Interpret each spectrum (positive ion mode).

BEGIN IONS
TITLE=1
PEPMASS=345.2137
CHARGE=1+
86.095 57
116.070 91 C5H10NO2+
118.086 100 C5H12NO2+
183.113 89 C9H15N2O2+
201.124 69 C9H17N2O3+
217.083 88 C8H13N2O5+
228.134 66 C10H18N3O3+
229.124 54
343.196 43
345.215 59 C15H29N4O5+ precursor
END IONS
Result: C15H29N4O5+ fits the precursor and fragments; [M+H]+ of C15H28N4O5. Structure not assigned. Retention 114 s.

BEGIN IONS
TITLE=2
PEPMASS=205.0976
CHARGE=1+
115.053 4
118.065 12 C8H8N+ (loss of C3H5NO2)
132.082 5
144.080 8 C10H10N+ (loss of CH3NO2)
146.060 36 C9H8NO+ (loss of C2H5NO)
159.092 9 C10H11N2+ (loss of CH2O2)
170.059 6 C11H8NO+ (loss of H2O + NH3)
188.071 100 C11H10NO2+ (loss of NH3)
189.073 14
205.097 27 C11H13N2O2+ precursor
END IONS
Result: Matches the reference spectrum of Tryptophan. Formula C11H12N2O2, ion [M+H]+, structure NC(Cc1c[nH]c2ccccc12)C(=O)O. The spectrum does not separate it from O=C(O)CNCc1c[nH]c2ccccc12. Class: Organoheterocyclic compounds / Indoles and derivatives. Retention 109 s.

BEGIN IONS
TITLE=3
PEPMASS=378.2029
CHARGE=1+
116.070 80 C5H10NO2+
118.087 10 C5H12NO2+
136.076 100 C8H10NO+
235.145 50 C13H19N2O2+
262.123 12 C18H16NO+
263.139 82 C14H19N2O3+
264.144 24
279.133 33 C14H19N2O4+ (loss of C5H9NO)
360.145 11
378.203 58 C19H28N3O5+ precursor
END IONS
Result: Ion C19H28N3O5+, likely [M+H]+ of C19H27N3O5; structure open. Likely class: Carboxylic acids and derivatives. Retention 123 s.
Chance of each structure for C19H27N3O5 [M+H]+: 0.13 Val-Tyr-Pro, CC(C)C(N)C(=O)NC(Cc1ccc(O)cc1)C(=O)N1CCCC1C(=O)O; 0.04 Tyr-Val-Pro, CC(C)C(NC(=O)C(N)Cc1ccc(O)cc1)C(=O)N1CCCC1C(=O)O; 0.83 none of these

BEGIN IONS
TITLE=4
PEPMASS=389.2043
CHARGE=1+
86.095 47
132.102 34 C6H14NO2+
197.126 31
203.137 28
215.140 46 C10H19N2O3+
242.151 28
243.134 34 C11H19N2O4+
258.111 26 C15H16NO3+
371.192 66 C16H27N4O6+ (loss of H2O)
389.203 100 C16H29N4O7+ precursor
END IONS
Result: Composition C16H29N4O7+; not identified further. Retention 113 s.
Chance of each structure for C16H28N4O7 [M+H]+: 0.11 Glu-Gln-Ile, CCC(C)C(NC(=O)C(CCC(N)=O)NC(=O)C(N)CCC(=O)O)C(=O)O; 0.05 CCC(C)C(NC(=O)C(C)NC(=O)CNC(=O)C(N)CCC(=O)O)C(=O)O (in silico); 0.84 none of these

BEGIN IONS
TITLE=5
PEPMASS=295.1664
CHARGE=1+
84.043 7
86.095 21
119.050 13 C8H7O+
120.080 35 C8H10N+
131.048 7
136.076 100 C8H10NO+
137.081 6
166.089 26
249.160 6 C14H21N2O2+ (loss of CH2O2)
295.165 54 C15H23N2O4+ precursor
END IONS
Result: Formula C15H22N2O4, ion [M+H]+. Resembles H-Tyr-Leu-OH (CC(C)CC(NC(=O)C(N)Cc1ccc(O)cc1)C(=O)O) but not peak for peak; possibly an isomer. Belongs to Organic acids and derivatives / Carboxylic acids and derivatives. Retention 123 s.

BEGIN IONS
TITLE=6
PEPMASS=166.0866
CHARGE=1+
120.080 100 C8H10N+ (loss of CH2O2)
121.084 9
131.049 3 C9H7O+ (loss of H2O + NH3)
149.058 5
166.086 87 C9H12NO2+ precursor
END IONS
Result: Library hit: Phenylalanine; C9H11NO2; [M+H]+; c1ccccc1CC(N)C(=O)O. Compound class: Organic acids and derivatives / Carboxylic acids and derivatives. Retention 54 s.

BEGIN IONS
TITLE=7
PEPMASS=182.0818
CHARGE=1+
86.095 4
91.052 4
119.048 17
123.044 35 C7H7O2+ (loss of C2H5NO)
136.076 100 C8H10NO+ (loss of CH2O2)
137.078 9
147.044 19 C9H7O2+ (loss of H2O + NH3)
165.055 86 C9H9O3+ (loss of NH3)
166.058 7
182.082 92 C9H12NO3+ precursor
END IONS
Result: Putatively Tyrosine (C9H11NO3, [M+H]+): NC(Cc1ccc(O)cc1)C(=O)O. Compound class: Carboxylic acids and derivatives. Retention 19 s.

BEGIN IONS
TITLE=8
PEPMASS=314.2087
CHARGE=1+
86.095 5
110.071 23 C5H8N3+
116.070 26 C5H10NO2+
156.078 17 C6H10N3O2+
171.150 7 C9H19N2O+
199.142 6
268.202 19 C14H26N3O2+ (loss of CH2O2)
269.206 4
312.195 16
314.210 100 C15H28N3O4+ precursor
END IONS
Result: Composition C15H28N3O4+; not identified further. Retention 118 s.

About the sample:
Organism: Mus musculus
MS platform: maXis
Extract: ethanol-water (9:1)
Time: 11 months
Antibiotics: none
Treatment: high-fat diet
Health: obese no IgA
Material: feces
Strain: C57Bl/6
Genotype: Iga knockout
Method: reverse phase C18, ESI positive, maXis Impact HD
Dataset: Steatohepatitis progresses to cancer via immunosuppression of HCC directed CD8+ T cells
